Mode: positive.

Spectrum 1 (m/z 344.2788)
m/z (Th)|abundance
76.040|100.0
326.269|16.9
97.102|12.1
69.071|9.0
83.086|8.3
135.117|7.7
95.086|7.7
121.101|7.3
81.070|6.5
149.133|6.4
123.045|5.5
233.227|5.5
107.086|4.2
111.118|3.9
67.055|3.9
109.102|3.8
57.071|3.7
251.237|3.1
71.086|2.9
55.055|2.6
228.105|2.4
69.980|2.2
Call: The ion is C19H38NO4+. Retention 406 s.
Fragment ions: 326.269 C19H36NO3+ (H2O lost); 233.227 C17H29+; 149.133 C11H17+; 135.117 C10H15+; 123.045 C7H7O2+; 121.101 C9H13+; 107.086 C8H11+; 97.102 C7H13+; 95.086 C7H11+; 83.086 C6H11+; 81.070 C6H9+; 76.040 C2H6NO2+; 69.071 C5H9+

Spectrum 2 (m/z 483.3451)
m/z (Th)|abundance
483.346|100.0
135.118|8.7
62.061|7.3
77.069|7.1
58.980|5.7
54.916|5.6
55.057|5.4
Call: No annotation. Retention 410 s.

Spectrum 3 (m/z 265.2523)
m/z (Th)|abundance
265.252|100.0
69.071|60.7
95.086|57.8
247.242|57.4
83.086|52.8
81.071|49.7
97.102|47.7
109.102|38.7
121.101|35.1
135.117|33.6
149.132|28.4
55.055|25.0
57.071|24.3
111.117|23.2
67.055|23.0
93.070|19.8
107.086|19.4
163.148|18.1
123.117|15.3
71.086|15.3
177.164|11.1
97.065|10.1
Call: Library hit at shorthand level: FA 18:1 | C18H34O2 | [M+H-H2O]+. Double-bond position and branching are not determined. Retention 412 s.
Fragment ions: 265.252 C18H33O+ precursor; 247.242 C18H31+ (H2O lost); 177.164 C13H21+ (C5H12O lost); 163.148 C12H19+; 149.132 C11H17+; 135.117 C10H15+; 123.117 C9H15+; 121.101 C9H13+; 111.117 C8H15+; 109.102 C8H13+; 107.086 C8H11+; 97.102 C7H13+; 97.065 C6H9O+; 95.086 C7H11+; 93.070 C7H9+; 83.086 C6H11+; 81.071 C6H9+; 71.086 C5H11+; 69.071 C5H9+; 67.055 C5H7+; 57.071 C4H9+; 55.055 C4H7+

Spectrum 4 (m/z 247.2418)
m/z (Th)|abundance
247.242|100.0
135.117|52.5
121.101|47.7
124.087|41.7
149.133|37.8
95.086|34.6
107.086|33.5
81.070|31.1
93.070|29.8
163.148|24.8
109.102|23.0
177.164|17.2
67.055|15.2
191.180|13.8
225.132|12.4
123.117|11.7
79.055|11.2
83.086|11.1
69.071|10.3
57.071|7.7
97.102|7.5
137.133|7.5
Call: The ion is C18H31+. Retention 412 s.
Fragment ions: 247.242 C18H31+ precursor; 191.180 C14H23+ (C4H8 lost); 177.164 C13H21+ (C5H10 lost); 163.148 C12H19+ (C6H12 lost); 149.133 C11H17+ (C7H14 lost); 137.133 C10H17+; 135.117 C10H15+; 123.117 C9H15+; 121.101 C9H13+; 109.102 C8H13+; 107.086 C8H11+; 97.102 C7H13+; 95.086 C7H11+; 93.070 C7H9+; 83.086 C6H11+; 81.070 C6H9+; 79.055 C6H7+; 69.071 C5H9+; 67.055 C5H7+; 57.071 C4H9+

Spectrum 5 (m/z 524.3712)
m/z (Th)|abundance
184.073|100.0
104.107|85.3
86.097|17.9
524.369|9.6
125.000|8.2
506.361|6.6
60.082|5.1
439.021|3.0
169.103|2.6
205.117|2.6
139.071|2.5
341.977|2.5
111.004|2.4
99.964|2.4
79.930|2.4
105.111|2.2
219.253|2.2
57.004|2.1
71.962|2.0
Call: LPC 18:0, C26H54NO7P, [M+H]+; lysophosphatidylcholine by its class-specific fragments. Retention 414 s.
Fragment ions: 524.369 C26H55NO7P+ precursor; 506.361 C26H53NO6P+ (H2O lost); 184.073 C5H15NO4P+; 125.000 C2H6O4P+; 104.107 C5H14NO+; 86.097 C5H12N+; 60.082 C3H10N+

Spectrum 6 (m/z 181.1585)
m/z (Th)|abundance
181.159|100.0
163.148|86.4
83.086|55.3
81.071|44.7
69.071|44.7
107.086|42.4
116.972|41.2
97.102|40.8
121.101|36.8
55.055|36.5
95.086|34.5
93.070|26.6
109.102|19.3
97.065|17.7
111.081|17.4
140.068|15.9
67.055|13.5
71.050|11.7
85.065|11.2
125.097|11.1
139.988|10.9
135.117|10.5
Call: The ion is C12H21O+. Retention 416 s.
Fragment ions: 181.159 C12H21O+ precursor; 163.148 C12H19+ (H2O lost); 135.117 C10H15+ (C2H6O lost); 125.097 C8H13O+ (C4H8 lost); 121.101 C9H13+ (C3H8O lost); 111.081 C7H11O+ (C5H10 lost); 109.102 C8H13+ (C4H8O lost); 107.086 C8H11+ (C4H10O lost); 97.102 C7H13+ (C5H8O lost); 97.065 C6H9O+ (C6H12 lost); 95.086 C7H11+ (C5H10O lost); 93.070 C7H9+ (C5H12O lost); 85.065 C5H9O+ (C7H12 lost); 83.086 C6H11+ (C6H10O lost); 81.071 C6H9+; 71.050 C4H7O+; 69.071 C5H9+; 67.055 C5H7+; 55.055 C4H7+

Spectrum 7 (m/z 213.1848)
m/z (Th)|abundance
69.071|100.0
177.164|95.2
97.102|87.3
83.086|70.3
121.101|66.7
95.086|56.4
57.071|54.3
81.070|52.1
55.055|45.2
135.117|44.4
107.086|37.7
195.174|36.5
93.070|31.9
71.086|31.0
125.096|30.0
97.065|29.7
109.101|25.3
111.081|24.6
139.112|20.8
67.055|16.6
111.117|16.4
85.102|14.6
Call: The ion is C13H25O2+. Retention 417 s.
Possible structures (probability): 13-Hydroxytridecanoic acid, O=C(O)CCCCCCCCCCCCO as [M+H-H2O]+ 4%; delta-Tridecalactone, CCCCCCCCC1CCCC(=O)O1 as [M+H]+ 4%; 8-hydroxytridecanoic acid, CCCCCC(O)CCCCCCC(=O)O as [M+H-H2O]+ 3%; not listed 89%
Fragment ions: 195.174 C13H23O+ (H2O lost); 177.164 C13H21+ (2 H2O lost); 139.112 C9H15O+ (C4H10O lost); 135.117 C10H15+ (C3H10O2 lost); 125.096 C8H13O+ (C5H12O lost); 111.117 C8H15+; 111.081 C7H11O+; 109.101 C8H13+; 107.086 C8H11+; 97.102 C7H13+; 97.065 C6H9O+; 95.086 C7H11+; 93.070 C7H9+; 85.102 C6H13+; 83.086 C6H11+; 81.070 C6H9+; 71.086 C5H11+; 69.071 C5H9+; 67.055 C5H7+; 57.071 C4H9+; 55.055 C4H7+

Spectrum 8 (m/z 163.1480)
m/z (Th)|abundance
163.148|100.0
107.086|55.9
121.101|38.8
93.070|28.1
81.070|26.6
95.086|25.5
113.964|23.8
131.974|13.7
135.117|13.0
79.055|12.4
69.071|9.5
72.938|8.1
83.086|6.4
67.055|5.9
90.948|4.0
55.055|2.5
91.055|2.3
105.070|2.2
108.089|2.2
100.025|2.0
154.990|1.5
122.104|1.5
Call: The ion is C12H19+. Retention 417 s.
Fragment ions: 163.148 C12H19+ precursor; 135.117 C10H15+ (C2H4 lost); 121.101 C9H13+ (C3H6 lost); 107.086 C8H11+ (C4H8 lost); 95.086 C7H11+ (C5H8 lost); 93.070 C7H9+ (C5H10 lost); 91.055 C7H7+ (C5H12 lost); 83.086 C6H11+ (C6H8 lost); 81.070 C6H9+ (C6H10 lost); 79.055 C6H7+ (C6H12 lost); 69.071 C5H9+ (C7H10 lost); 67.055 C5H7+ (C7H12 lost); 55.055 C4H7+

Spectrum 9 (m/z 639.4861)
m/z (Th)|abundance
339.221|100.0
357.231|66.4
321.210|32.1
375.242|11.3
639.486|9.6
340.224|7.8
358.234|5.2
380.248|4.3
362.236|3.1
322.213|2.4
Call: No confident match or formula. Retention 417 s.

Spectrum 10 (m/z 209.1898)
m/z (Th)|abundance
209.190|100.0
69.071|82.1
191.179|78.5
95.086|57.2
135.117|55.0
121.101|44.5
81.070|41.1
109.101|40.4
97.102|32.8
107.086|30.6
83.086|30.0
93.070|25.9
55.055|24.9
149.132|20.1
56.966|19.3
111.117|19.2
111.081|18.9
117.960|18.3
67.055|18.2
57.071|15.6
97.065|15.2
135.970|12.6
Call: The ion is C14H25O+. Retention 418 s.
Fragment ions: 209.190 C14H25O+ precursor; 191.179 C14H23+ (H2O lost); 149.132 C11H17+ (C3H8O lost); 135.117 C10H15+ (C4H10O lost); 121.101 C9H13+ (C5H12O lost); 111.117 C8H15+ (C6H10O lost); 111.081 C7H11O+ (C7H14 lost); 109.101 C8H13+; 107.086 C8H11+; 97.102 C7H13+; 97.065 C6H9O+; 95.086 C7H11+; 93.070 C7H9+; 83.086 C6H11+; 81.070 C6H9+; 69.071 C5H9+; 67.055 C5H7+; 57.071 C4H9+; 55.055 C4H7+

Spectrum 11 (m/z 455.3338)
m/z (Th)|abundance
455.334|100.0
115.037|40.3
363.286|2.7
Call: Likely formula C24H48O6 ([M+Na]+, ion C24H48NaO6+). Class: Fatty Acyls. Retention 419 s.
Fragment ions: 455.334 C24H48NaO6+ precursor; 115.037 C3H8NaO3+

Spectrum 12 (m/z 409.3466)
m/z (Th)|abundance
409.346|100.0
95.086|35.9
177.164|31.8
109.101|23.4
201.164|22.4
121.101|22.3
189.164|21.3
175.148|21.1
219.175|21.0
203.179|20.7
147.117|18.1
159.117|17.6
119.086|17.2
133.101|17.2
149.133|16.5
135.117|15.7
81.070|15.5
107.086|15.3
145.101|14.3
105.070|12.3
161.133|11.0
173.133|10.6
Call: The ion is C29H45O+. Retention 420 s.
Fragment ions: 409.346 C29H45O+ precursor; 219.175 C15H23O+; 203.179 C15H23+; 201.164 C15H21+; 189.164 C14H21+; 177.164 C13H21+; 175.148 C13H19+; 173.133 C13H17+; 161.133 C12H17+; 159.117 C12H15+; 149.133 C11H17+; 147.117 C11H15+; 145.101 C11H13+; 135.117 C10H15+; 133.101 C10H13+; 121.101 C9H13+; 119.086 C9H11+; 109.101 C8H13+; 107.086 C8H11+; 105.070 C8H9+; 95.086 C7H11+; 81.070 C6H9+

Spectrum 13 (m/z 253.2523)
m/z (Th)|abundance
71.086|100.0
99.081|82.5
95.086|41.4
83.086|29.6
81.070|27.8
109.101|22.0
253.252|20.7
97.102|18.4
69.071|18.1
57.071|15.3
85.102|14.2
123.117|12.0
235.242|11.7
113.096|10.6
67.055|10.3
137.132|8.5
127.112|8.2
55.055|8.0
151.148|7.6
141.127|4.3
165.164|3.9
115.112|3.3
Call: The ion is C17H33O+. Retention 423 s.
Fragment ions: 253.252 C17H33O+ precursor; 235.242 C17H31+ (H2O lost); 151.148 C11H19+; 141.127 C9H17O+; 137.132 C10H17+; 127.112 C8H15O+; 123.117 C9H15+; 113.096 C7H13O+; 109.101 C8H13+; 99.081 C6H11O+; 97.102 C7H13+; 95.086 C7H11+; 85.102 C6H13+; 83.086 C6H11+; 81.070 C6H9+; 71.086 C5H11+; 69.071 C5H9+; 67.055 C5H7+; 57.071 C4H9+; 55.055 C4H7+

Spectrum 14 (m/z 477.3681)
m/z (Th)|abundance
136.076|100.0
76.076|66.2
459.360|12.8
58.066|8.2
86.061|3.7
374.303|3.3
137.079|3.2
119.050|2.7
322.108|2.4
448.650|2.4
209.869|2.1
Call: Likely formula C28H48N2O4 ([M+H]+, ion C28H49N2O4+). Retention 427 s.
Fragment ions: 459.360 C28H47N2O3+ (H2O lost); 136.076 C8H10NO+; 76.076 C3H10NO+; 58.066 C3H8N+

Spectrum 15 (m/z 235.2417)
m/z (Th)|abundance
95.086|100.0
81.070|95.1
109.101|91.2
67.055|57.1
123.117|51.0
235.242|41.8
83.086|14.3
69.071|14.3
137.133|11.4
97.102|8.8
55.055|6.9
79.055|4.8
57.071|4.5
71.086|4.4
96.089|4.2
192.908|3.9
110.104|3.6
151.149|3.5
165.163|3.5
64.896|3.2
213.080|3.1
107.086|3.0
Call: The ion is C17H31+. Retention 428 s.
Possible structures (probability): heptadeca-8,10-dien-7-ol, CCCCCCC=CC=CC(O)CCCCCC as [M+H-H2O]+ 12%; heptadeca-9,11-dien-8-ol, CCCCCC=CC=CC(O)CCCCCCC as [M+H-H2O]+ 12%; heptadeca-7,9-dien-6-ol, CCCCCCCC=CC=CC(O)CCCCC as [M+H-H2O]+ 12%; 3Z,6Z,9Z-Heptadecatriene, CCC=CCC=CCC=CCCCCCCC as [M+H]+ 8%; not listed 56%
Fragment ions: 235.242 C17H31+ precursor; 137.133 C10H17+ (C7H14 lost); 123.117 C9H15+; 109.101 C8H13+; 97.102 C7H13+; 95.086 C7H11+; 83.086 C6H11+; 81.070 C6H9+; 79.055 C6H7+; 71.086 C5H11+; 69.071 C5H9+; 67.055 C5H7+; 57.071 C4H9+; 55.055 C4H7+

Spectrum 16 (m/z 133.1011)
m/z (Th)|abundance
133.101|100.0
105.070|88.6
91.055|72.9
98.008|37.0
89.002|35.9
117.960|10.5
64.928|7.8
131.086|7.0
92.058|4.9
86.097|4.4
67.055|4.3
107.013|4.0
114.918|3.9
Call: The ion is C10H13+. Retention 428 s.
Fragment ions: 133.101 C10H13+ precursor; 105.070 C8H9+ (C2H4 lost); 91.055 C7H7+ (C3H6 lost); 67.055 C5H7+ (C5H6 lost)

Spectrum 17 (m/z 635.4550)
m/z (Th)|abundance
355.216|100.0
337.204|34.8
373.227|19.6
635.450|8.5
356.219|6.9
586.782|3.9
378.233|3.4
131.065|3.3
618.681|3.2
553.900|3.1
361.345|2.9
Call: Unknown. Retention 429 s.

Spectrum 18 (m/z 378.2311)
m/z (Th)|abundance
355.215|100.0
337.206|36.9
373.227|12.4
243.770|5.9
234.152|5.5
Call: Unassigned. Retention 430 s.

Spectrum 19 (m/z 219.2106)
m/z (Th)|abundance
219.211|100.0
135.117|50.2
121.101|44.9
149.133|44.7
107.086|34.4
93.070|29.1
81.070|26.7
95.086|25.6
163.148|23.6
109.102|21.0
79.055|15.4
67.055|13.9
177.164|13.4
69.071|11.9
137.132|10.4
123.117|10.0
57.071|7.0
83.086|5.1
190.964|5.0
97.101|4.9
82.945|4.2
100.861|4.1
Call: The ion is C16H27+. Retention 432 s.
Fragment ions: 219.211 C16H27+ precursor; 177.164 C13H21+ (C3H6 lost); 163.148 C12H19+ (C4H8 lost); 149.133 C11H17+ (C5H10 lost); 137.132 C10H17+ (C6H10 lost); 135.117 C10H15+ (C6H12 lost); 123.117 C9H15+ (C7H12 lost); 121.101 C9H13+ (C7H14 lost); 109.102 C8H13+; 107.086 C8H11+; 97.101 C7H13+; 95.086 C7H11+; 93.070 C7H9+; 83.086 C6H11+; 81.070 C6H9+; 79.055 C6H7+; 69.071 C5H9+; 67.055 C5H7+; 57.071 C4H9+

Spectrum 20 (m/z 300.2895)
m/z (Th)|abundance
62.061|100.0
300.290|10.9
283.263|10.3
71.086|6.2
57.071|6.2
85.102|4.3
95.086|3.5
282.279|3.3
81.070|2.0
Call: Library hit: Palmitoylethanolamide; C18H37NO2; [M+H]+; CCCCCCCCCCCCCCCC(=O)NCCO. Chain, branch and double-bond positions are not determined. Retention 433 s.
Fragment ions: 300.290 C18H38NO2+ precursor; 283.263 C18H35O2+ (NH3 lost); 282.279 C18H36NO+ (H2O lost); 95.086 C7H11+; 85.102 C6H13+; 81.070 C6H9+; 71.086 C5H11+; 62.061 C2H8NO+; 57.071 C4H9+

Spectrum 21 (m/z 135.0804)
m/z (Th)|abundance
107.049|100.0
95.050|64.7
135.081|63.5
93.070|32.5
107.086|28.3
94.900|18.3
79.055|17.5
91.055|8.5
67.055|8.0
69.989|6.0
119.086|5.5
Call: The ion is C9H11O+. Retention 445 s.
Fragment ions: 135.081 C9H11O+ precursor; 107.086 C8H11+ (CO lost); 107.049 C7H7O+ (C2H4 lost); 95.050 C6H7O+ (C3H4 lost); 93.070 C7H9+ (C2H2O lost); 91.055 C7H7+ (C2H4O lost); 79.055 C6H7+ (C3H4O lost); 67.055 C5H7+ (C4H4O lost)

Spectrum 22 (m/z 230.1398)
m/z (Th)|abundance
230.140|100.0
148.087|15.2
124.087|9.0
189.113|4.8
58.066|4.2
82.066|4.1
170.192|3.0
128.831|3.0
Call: The ion is C12H16N5+. Retention 466 s.
Fragment ions: 230.140 C12H16N5+ precursor; 148.087 C8H10N3+ (C4H6N2 lost); 124.087 C6H10N3+; 82.066 C5H8N+; 58.066 C3H8N+

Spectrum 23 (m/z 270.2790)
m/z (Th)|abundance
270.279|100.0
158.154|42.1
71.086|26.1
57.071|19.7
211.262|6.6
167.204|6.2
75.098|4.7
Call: Likely formula C17H35NO ([M+H]+, ion C17H36NO+). Retention 468 s.
Possible structures for C17H35NO [M+H]+ (probability): N,N-bis(2-ethylhexyl)formamide, CCCCC(CC)CN(C=O)CC(CC)CCCC 28%; N,N-dioctylformamide, CCCCCCCCN(C=O)CCCCCCCC 6%; N-octylnonanamide, CCCCCCCCNC(=O)CCCCCCCC 4%; not listed 62%
Fragment ions: 270.279 C17H36NO+ precursor; 158.154 C9H20NO+; 71.086 C5H11+; 57.071 C4H9+

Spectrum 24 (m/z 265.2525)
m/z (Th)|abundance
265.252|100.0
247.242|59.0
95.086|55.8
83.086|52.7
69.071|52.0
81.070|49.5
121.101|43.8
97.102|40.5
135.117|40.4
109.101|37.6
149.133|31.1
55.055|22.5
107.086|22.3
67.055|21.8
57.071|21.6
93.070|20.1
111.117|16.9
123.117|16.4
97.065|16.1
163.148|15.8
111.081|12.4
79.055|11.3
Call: The ion is C18H33O+. Class: Fatty Acyls. Retention 473 s.
Fragment ions: 265.252 C18H33O+ precursor; 247.242 C18H31+ (H2O lost); 163.148 C12H19+; 149.133 C11H17+; 135.117 C10H15+; 123.117 C9H15+; 121.101 C9H13+; 111.117 C8H15+; 111.081 C7H11O+; 109.101 C8H13+; 107.086 C8H11+; 97.102 C7H13+; 97.065 C6H9O+; 95.086 C7H11+; 93.070 C7H9+; 83.086 C6H11+; 81.070 C6H9+; 79.055 C6H7+; 69.071 C5H9+; 67.055 C5H7+; 57.071 C4H9+; 55.055 C4H7+

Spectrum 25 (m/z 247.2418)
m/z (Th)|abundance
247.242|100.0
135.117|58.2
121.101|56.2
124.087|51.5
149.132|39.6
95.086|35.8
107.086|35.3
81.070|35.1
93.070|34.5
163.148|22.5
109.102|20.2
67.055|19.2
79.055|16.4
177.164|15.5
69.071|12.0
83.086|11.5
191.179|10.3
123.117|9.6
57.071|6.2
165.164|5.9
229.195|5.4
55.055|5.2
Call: The ion is C18H31+. Retention 475 s.
Fragment ions: 247.242 C18H31+ precursor; 191.179 C14H23+ (C4H8 lost); 177.164 C13H21+ (C5H10 lost); 165.164 C12H21+ (C6H10 lost); 163.148 C12H19+ (C6H12 lost); 149.132 C11H17+ (C7H14 lost); 135.117 C10H15+; 123.117 C9H15+; 121.101 C9H13+; 109.102 C8H13+; 107.086 C8H11+; 95.086 C7H11+; 93.070 C7H9+; 83.086 C6H11+; 81.070 C6H9+; 79.055 C6H7+; 69.071 C5H9+; 67.055 C5H7+; 57.071 C4H9+; 55.055 C4H7+

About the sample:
Species: Rattus norvegicus
Mass spectrometer: Q Exactive
Preparation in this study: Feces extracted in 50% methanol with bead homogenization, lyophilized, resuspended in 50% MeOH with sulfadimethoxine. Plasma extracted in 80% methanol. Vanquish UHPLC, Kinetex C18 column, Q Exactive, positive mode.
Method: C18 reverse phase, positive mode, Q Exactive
Treatment: control diet
Material: feces
Latitude and longitude as deposited: 42.06 N, 87.67 W
Strain: Sprague Dawley
Time: time point 1
Extract: methanol-water methanol-water (1:1)
Dataset: ONR Primary - Stool and Plasma
